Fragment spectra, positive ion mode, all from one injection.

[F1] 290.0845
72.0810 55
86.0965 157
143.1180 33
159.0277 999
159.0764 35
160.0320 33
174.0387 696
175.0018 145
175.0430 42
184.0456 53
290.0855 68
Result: Likely formula C10H13N5O4 ([M+Na]+, ion C10H13N5NaO4+). Class: Purine nucleosides. (p = 0.94). Observed at 0.5 min.
Candidates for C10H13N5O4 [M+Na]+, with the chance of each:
2'-Deoxyguanosine, N=c1nc(O)c2ncn(C3CC(O)C(CO)O3)c2[nH]1 (0.30)
Nn1cnc2c(ncn2C2CC(O)C(CO)O2)c1=O (0.23)
Nc1nc(=O)c2ncn(C3OC(CO)CC3O)c2[nH]1 (0.03)
none of these (0.44)
Peak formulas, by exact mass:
72.0810 = C4H10N+
159.0277 = C5H4N4NaO+
174.0387 = C5H5N5NaO+
290.0855 = precursor

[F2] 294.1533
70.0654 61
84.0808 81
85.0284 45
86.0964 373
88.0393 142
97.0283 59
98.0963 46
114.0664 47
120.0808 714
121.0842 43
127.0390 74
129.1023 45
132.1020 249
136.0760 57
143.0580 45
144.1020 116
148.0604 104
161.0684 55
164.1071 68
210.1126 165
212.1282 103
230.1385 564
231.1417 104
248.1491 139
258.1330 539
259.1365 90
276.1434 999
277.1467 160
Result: Likely formula C11H21N5O3 ([M+Na]+, ion C11H21N5NaO3+). Class: Carboxylic acids and derivatives. Another ion of the same compound would help confirm this. (p = 0.91). Observed at 0.7 min.
Peak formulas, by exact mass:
70.0654 = C4H8N+
84.0808 = C5H10N+
85.0284 = C4H5O2+
86.0964 = C5H12N+
88.0393 = C3H6NO2+
97.0283 = C5H5O2+
98.0963 = C6H12N+
114.0664 = C4H8N3O+
120.0808 = C8H10N+
127.0390 = C6H7O3+
129.1023 = C6H13N2O+
132.1020 = C6H14NO2+
136.0760 = C8H10NO+
143.0580 = C7H8N2Na+
144.1020 = C7H14NO2+
161.0684 = C7H10N2NaO+
230.1385 = C10H17N5Na+
248.1491 = C10H19N5NaO+
276.1434 = C11H19N5NaO2+

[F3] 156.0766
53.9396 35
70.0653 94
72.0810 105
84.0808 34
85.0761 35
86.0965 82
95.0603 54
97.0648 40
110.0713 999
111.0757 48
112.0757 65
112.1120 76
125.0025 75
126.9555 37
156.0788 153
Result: Likely formula C6H9N3O2 ([M+H]+, ion C6H10N3O2+). (p = 0.90). Observed at 0.8 min.
Candidates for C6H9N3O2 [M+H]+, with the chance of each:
histidine, NC(Cc1c[nH]cn1)C(=O)O (0.38)
Cc1ncc(N)n1CC(=O)O (in silico) (0.04)
none of these (0.58)
Peak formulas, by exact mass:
70.0653 = C4H8N+
72.0810 = C4H10N+
95.0603 = C5H7N2+
110.0713 = C5H8N3+

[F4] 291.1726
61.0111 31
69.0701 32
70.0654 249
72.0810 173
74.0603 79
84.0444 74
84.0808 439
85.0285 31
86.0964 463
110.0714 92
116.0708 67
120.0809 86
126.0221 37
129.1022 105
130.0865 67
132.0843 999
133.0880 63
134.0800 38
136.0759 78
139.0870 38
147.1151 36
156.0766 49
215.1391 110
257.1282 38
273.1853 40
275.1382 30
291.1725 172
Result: Likely formula C13H26N2O3S ([M+H]+, ion C13H27N2O3S+). Class: Carboxylic acids and derivatives. (p = 0.92). Observed at 1.9 min.
Peak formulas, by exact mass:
70.0654 = C4H8N+
72.0810 = C4H10N+
74.0603 = C3H8NO+
84.0444 = C4H6NO+
84.0808 = C5H10N+
86.0964 = C5H12N+
116.0708 = C5H10NO2+
120.0809 = C8H10N+
129.1022 = C6H13N2O+
130.0865 = C6H12NO2+
132.0843 = C6H14NS+
136.0759 = C8H10NO+
215.1391 = C10H19N2O3+
291.1725 = precursor

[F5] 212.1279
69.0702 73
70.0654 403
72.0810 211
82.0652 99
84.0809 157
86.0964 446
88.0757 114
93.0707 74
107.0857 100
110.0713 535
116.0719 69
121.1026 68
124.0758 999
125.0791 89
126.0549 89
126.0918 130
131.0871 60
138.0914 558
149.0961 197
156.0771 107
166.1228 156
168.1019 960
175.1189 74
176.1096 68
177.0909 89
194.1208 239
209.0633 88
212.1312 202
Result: Likely formula C11H17NO3 ([M+H]+, ion C11H18NO3+). (p = 0.76). Observed at 2.2 min.
Peak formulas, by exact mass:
69.0702 = C5H9+
70.0654 = C4H8N+
72.0810 = C4H10N+
82.0652 = C5H8N+
84.0809 = C5H10N+
86.0964 = C5H12N+
88.0757 = C4H10NO+
93.0707 = C7H9+
107.0857 = C8H11+
116.0719 = C5H10NO2+
124.0758 = C7H10NO+
126.0549 = C6H8NO2+
126.0918 = C7H12NO+
138.0914 = C8H12NO+
149.0961 = C10H13O+
166.1228 = C10H16NO+
168.1019 = C9H14NO2+
177.0909 = C11H13O2+

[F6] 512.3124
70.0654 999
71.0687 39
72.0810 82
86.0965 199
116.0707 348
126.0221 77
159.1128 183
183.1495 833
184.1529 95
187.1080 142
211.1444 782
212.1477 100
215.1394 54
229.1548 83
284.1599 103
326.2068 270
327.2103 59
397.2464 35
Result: Likely formula C24H41N5O7 ([M+H]+, ion C24H42N5O7+). Class: Polypeptides. (p = 0.99). Observed at 2.5 min.
Candidates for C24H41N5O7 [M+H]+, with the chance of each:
CCC(C)C(NC(=O)C1CCCN1C(=O)C(NC(=O)C(N)CO)C(C)C)C(=O)N1CCCC1C(=O)O (in silico) (0.07)
CC(C)CC(NC(=O)C1CCCN1C(=O)C(NC(=O)C(N)CO)C(C)C)C(=O)N1CCCC1C(=O)O (in silico) (0.06)
none of these (0.87)
Peak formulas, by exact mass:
70.0654 = C4H8N+
72.0810 = C4H10N+
86.0965 = C5H12N+
116.0707 = C5H10NO2+
159.1128 = C7H15N2O2+
183.1495 = C10H19N2O+
187.1080 = C8H15N2O3+
211.1444 = C11H19N2O2+
215.1394 = C10H19N2O3+
229.1548 = C11H21N2O3+
284.1599 = C13H22N3O4+
326.2068 = C16H28N3O4+

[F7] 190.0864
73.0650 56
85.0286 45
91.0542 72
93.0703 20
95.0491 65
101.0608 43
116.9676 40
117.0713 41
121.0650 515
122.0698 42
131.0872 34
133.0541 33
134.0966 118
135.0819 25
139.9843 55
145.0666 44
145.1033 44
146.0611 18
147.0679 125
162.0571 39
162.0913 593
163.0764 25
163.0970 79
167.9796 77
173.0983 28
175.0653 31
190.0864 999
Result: Composition C11H12NO2+; not identified further. (p = 1.00). Observed at 2.7 min.
Peak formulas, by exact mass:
85.0286 = C4H5O2+
91.0542 = C7H7+
95.0491 = C6H7O+
101.0608 = C5H9O2+
121.0650 = C8H9O+
134.0966 = C9H12N+
162.0913 = C10H12NO+
163.0764 = C10H11O2+
190.0864 = precursor

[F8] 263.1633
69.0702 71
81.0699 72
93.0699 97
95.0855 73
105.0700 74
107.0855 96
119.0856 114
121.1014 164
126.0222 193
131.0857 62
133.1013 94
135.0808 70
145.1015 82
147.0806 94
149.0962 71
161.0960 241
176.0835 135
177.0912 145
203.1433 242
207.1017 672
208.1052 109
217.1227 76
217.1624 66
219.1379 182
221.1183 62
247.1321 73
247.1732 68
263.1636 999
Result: Composition C16H23O3+; not identified further. (p = 1.00). Observed at 2.8 min.
Peak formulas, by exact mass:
69.0702 = C5H9+
81.0699 = C6H9+
93.0699 = C7H9+
95.0855 = C7H11+
105.0700 = C8H9+
107.0855 = C8H11+
119.0856 = C9H11+
121.1014 = C9H13+
131.0857 = C10H11+
133.1013 = C10H13+
135.0808 = C9H11O+
145.1015 = C11H13+
147.0806 = C10H11O+
149.0962 = C10H13O+
161.0960 = C11H13O+
177.0912 = C11H13O2+
203.1433 = C14H19O+
207.1017 = C12H15O3+
217.1227 = C14H17O2+
219.1379 = C14H19O2+
221.1183 = C13H17O3+
247.1321 = C15H19O3+
263.1636 = precursor

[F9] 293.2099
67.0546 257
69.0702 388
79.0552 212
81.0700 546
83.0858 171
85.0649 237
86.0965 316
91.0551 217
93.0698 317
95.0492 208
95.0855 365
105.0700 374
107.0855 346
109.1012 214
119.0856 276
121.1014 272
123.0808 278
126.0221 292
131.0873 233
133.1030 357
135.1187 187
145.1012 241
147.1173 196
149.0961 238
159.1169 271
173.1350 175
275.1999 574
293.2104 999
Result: FA 18:2;O3, C18H32O5, [M+H-2H2O]+ (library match). The places of the oxygens and of any double bond are not determined. Belongs to fatty acid. Observed at 2.8 min.
Peak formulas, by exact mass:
67.0546 = C5H7+
69.0702 = C5H9+
79.0552 = C6H7+
81.0700 = C6H9+
83.0858 = C6H11+
91.0551 = C7H7+
93.0698 = C7H9+
95.0492 = C6H7O+
95.0855 = C7H11+
105.0700 = C8H9+
107.0855 = C8H11+
109.1012 = C8H13+
119.0856 = C9H11+
121.1014 = C9H13+
123.0808 = C8H11O+
145.1012 = C11H13+
147.1173 = C11H15+
149.0961 = C10H13O+
159.1169 = C12H15+
275.1999 = C18H27O2+
293.2104 = precursor

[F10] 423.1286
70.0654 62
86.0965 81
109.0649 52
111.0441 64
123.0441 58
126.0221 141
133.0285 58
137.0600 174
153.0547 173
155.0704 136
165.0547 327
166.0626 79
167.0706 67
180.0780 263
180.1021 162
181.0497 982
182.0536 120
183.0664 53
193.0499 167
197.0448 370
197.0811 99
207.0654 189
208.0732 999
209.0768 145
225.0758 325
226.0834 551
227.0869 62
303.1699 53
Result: Likely formula C20H22O10 ([M+H]+, ion C20H23O10+). (p = 0.97). Observed at 2.9 min.
Candidates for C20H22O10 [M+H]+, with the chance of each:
COc1cc(C(=O)C(CO)Oc2c(OC)cc(C(=O)O)cc2OC)cc(OC)c1O (0.47)
none of these (0.53)
Peak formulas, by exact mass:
109.0649 = C7H9O+
111.0441 = C6H7O2+
123.0441 = C7H7O2+
133.0285 = C8H5O2+
137.0600 = C8H9O2+
153.0547 = C8H9O3+
155.0704 = C8H11O3+
165.0547 = C9H9O3+
167.0706 = C9H11O3+
181.0497 = C9H9O4+
183.0664 = C9H11O4+
193.0499 = C10H9O4+
197.0448 = C9H9O5+
197.0811 = C10H13O4+
207.0654 = C11H11O4+
225.0758 = C11H13O5+

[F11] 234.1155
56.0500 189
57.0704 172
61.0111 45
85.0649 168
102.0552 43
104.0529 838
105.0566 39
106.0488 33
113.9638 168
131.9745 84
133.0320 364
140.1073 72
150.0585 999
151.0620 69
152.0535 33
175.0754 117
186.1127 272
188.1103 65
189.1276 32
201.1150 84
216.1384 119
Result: Likely formula C10H19NO3S ([M+H]+, ion C10H20NO3S+). Class: Carboxylic acids and derivatives. (p = 0.98). Observed at 2.9 min.
Peak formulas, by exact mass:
56.0500 = C3H6N+
57.0704 = C4H9+
61.0111 = C2H5S+
85.0649 = C5H9O+
102.0552 = C4H8NO2+
104.0529 = C4H10NS+
133.0320 = C5H9O2S+
140.1073 = C8H14NO+
150.0585 = C5H12NO2S+
186.1127 = C9H16NO3+
188.1103 = C9H18NOS+

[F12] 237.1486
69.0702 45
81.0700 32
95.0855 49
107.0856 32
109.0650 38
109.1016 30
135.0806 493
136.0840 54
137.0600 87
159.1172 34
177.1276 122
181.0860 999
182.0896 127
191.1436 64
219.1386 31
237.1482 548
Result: Composition C14H21O3+; not identified further. (p = 1.00). Observed at 3.0 min.
Peak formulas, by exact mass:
69.0702 = C5H9+
95.0855 = C7H11+
135.0806 = C9H11O+
137.0600 = C8H9O2+
177.1276 = C12H17O+
181.0860 = C10H13O3+
191.1436 = C13H19O+
237.1482 = precursor

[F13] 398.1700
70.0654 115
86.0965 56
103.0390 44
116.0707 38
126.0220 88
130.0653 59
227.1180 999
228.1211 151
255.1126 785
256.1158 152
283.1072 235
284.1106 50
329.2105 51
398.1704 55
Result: Likely formula C21H23N3O5 ([M+H]+, ion C21H24N3O5+). (p = 0.94). Observed at 3.0 min.
Peak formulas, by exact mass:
70.0654 = C4H8N+
86.0965 = C5H12N+
103.0390 = C4H7O3+
130.0653 = C9H8N+
227.1180 = C14H15N2O+
255.1126 = C15H15N2O2+
283.1072 = C16H15N2O3+
398.1704 = precursor

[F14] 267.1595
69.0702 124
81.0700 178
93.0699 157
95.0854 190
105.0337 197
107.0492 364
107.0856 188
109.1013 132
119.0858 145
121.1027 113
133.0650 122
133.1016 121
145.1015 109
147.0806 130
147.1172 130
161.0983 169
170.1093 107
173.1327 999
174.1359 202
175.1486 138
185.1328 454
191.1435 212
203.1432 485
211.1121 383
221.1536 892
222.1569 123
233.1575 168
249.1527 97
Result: Composition C15H23O4+; not identified further. (p = 0.98). Observed at 3.3 min.
Peak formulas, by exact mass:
69.0702 = C5H9+
81.0700 = C6H9+
93.0699 = C7H9+
95.0854 = C7H11+
105.0337 = C7H5O+
107.0492 = C7H7O+
107.0856 = C8H11+
109.1013 = C8H13+
119.0858 = C9H11+
133.0650 = C9H9O+
133.1016 = C10H13+
145.1015 = C11H13+
147.0806 = C10H11O+
147.1172 = C11H15+
173.1327 = C13H17+
175.1486 = C13H19+
185.1328 = C14H17+
191.1435 = C13H19O+
203.1432 = C14H19O+
221.1536 = C14H21O2+

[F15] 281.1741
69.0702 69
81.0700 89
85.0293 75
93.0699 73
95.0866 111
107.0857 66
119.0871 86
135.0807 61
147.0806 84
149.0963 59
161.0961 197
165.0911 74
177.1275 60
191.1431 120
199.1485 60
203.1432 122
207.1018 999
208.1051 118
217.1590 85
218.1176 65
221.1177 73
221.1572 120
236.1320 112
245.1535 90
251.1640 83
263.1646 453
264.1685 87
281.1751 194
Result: Likely formula C16H24O4 ([M+H]+, ion C16H25O4+). (p = 0.82). Observed at 3.5 min.
Peak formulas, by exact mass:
69.0702 = C5H9+
81.0700 = C6H9+
85.0293 = C4H5O2+
93.0699 = C7H9+
95.0866 = C7H11+
107.0857 = C8H11+
135.0807 = C9H11O+
147.0806 = C10H11O+
149.0963 = C10H13O+
161.0961 = C11H13O+
165.0911 = C10H13O2+
177.1275 = C12H17O+
191.1431 = C13H19O+
199.1485 = C15H19+
203.1432 = C14H19O+
207.1018 = C12H15O3+
217.1590 = C15H21O+
221.1177 = C13H17O3+
245.1535 = C16H21O2+
251.1640 = C15H23O3+
263.1646 = C16H23O3+
281.1751 = precursor

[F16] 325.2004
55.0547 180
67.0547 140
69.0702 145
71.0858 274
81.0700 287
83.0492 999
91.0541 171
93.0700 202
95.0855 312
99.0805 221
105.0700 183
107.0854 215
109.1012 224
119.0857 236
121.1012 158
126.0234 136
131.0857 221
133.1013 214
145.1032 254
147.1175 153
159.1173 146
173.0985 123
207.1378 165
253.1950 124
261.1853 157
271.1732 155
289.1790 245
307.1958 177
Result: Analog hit: FA 18:2;O3 | [M+H-H2O]+ | delta +13.9793 | +O -H2. Ion formula C18H29O5+. The link is tentative. Observed at 3.5 min.
Peak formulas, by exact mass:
55.0547 = C4H7+
67.0547 = C5H7+
69.0702 = C5H9+
81.0700 = C6H9+
83.0492 = C5H7O+
91.0541 = C7H7+
93.0700 = C7H9+
95.0855 = C7H11+
105.0700 = C8H9+
107.0854 = C8H11+
109.1012 = C8H13+
119.0857 = C9H11+
121.1012 = C9H13+
131.0857 = C10H11+
133.1013 = C10H13+
147.1175 = C11H15+
159.1173 = C12H15+
289.1790 = C18H25O3+

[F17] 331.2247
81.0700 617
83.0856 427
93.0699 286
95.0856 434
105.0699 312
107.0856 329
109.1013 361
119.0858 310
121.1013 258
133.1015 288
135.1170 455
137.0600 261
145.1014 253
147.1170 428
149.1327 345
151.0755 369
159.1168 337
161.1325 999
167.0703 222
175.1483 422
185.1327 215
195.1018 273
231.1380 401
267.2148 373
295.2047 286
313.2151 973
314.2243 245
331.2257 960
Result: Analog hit: Androsterone | CC12CCC3C(CCC4CC(O)CCC43C)C1CCC2=O | [M+H-H2O]+ | delta +58.0055 | +C2H2O2. That gives C21H31O3+. The scaffold is a hypothesis. Observed at 3.6 min.
Peak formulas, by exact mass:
81.0700 = C6H9+
83.0856 = C6H11+
93.0699 = C7H9+
95.0856 = C7H11+
105.0699 = C8H9+
107.0856 = C8H11+
109.1013 = C8H13+
119.0858 = C9H11+
121.1013 = C9H13+
133.1015 = C10H13+
135.1170 = C10H15+
137.0600 = C8H9O2+
145.1014 = C11H13+
147.1170 = C11H15+
149.1327 = C11H17+
151.0755 = C9H11O2+
159.1168 = C12H15+
161.1325 = C12H17+
167.0703 = C9H11O3+
175.1483 = C13H19+
185.1327 = C14H17+
195.1018 = C11H15O3+
231.1380 = C15H19O2+
313.2151 = C21H29O2+
331.2257 = precursor

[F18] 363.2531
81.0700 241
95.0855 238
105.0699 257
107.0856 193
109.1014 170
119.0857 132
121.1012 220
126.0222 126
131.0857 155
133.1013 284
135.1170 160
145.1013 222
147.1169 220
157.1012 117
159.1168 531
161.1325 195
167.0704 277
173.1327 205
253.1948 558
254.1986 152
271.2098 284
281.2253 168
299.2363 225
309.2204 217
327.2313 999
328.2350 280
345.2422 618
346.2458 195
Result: Level 3: related to the [M+H-H2O]+ ion of cholic acid, CC(CCC(=O)O)C1CCC2C3C(O)CC4CC(O)CCC4(C)C3CC(O)C12C, with -C2H4 (-28.0313 Da). Ion formula C22H35O4+. The scaffold is a hypothesis. Observed at 3.6 min.
Peak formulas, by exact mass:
81.0700 = C6H9+
95.0855 = C7H11+
105.0699 = C8H9+
107.0856 = C8H11+
109.1014 = C8H13+
119.0857 = C9H11+
121.1012 = C9H13+
131.0857 = C10H11+
133.1013 = C10H13+
135.1170 = C10H15+
145.1013 = C11H13+
147.1169 = C11H15+
157.1012 = C12H13+
159.1168 = C12H15+
161.1325 = C12H17+
173.1327 = C13H17+
281.2253 = C21H29+
309.2204 = C22H29O+
327.2313 = C22H31O2+
345.2422 = C22H33O3+

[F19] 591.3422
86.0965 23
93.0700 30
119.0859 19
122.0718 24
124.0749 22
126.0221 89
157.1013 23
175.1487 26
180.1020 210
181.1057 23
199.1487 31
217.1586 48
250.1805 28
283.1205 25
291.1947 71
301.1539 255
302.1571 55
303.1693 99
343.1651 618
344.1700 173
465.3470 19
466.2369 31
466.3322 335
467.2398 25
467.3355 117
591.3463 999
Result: No annotation. Observed at 3.7 min.

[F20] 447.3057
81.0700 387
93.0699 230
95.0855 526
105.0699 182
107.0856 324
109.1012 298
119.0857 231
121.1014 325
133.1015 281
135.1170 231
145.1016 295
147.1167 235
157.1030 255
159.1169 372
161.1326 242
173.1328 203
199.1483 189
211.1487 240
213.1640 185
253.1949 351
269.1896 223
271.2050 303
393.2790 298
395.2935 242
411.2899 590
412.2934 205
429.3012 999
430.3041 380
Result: Composition C27H43O5+; not identified further. Class: Steroids and steroid derivatives. (p = 1.00). Observed at 3.8 min.
Peak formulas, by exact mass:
81.0700 = C6H9+
93.0699 = C7H9+
95.0855 = C7H11+
105.0699 = C8H9+
107.0856 = C8H11+
109.1012 = C8H13+
119.0857 = C9H11+
121.1014 = C9H13+
133.1015 = C10H13+
135.1170 = C10H15+
145.1016 = C11H13+
147.1167 = C11H15+
159.1169 = C12H15+
161.1326 = C12H17+
173.1328 = C13H17+
199.1483 = C15H19+
211.1487 = C16H19+
213.1640 = C16H21+
253.1949 = C19H25+
269.1896 = C19H25O+
271.2050 = C19H27O+
393.2790 = C27H37O2+
411.2899 = C27H39O3+
429.3012 = C27H41O4+

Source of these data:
Species: Mus musculus
Mass spectrometer: Q-Exactive
Preparation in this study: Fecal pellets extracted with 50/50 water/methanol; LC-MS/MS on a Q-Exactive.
Dose: 4 weeks
Medium: high-fat diet
Setting: In chamber
Material: feces
Genotype: LDLR knockout
Time: collection 7
Treatment: intermittent hypoxia (IHH)
Latitude and longitude as deposited: 32.84 N, 117.26 W
Extract: 50/50 water/methanol
Cage: 9
Data set: Mouse Fecal Metabolites
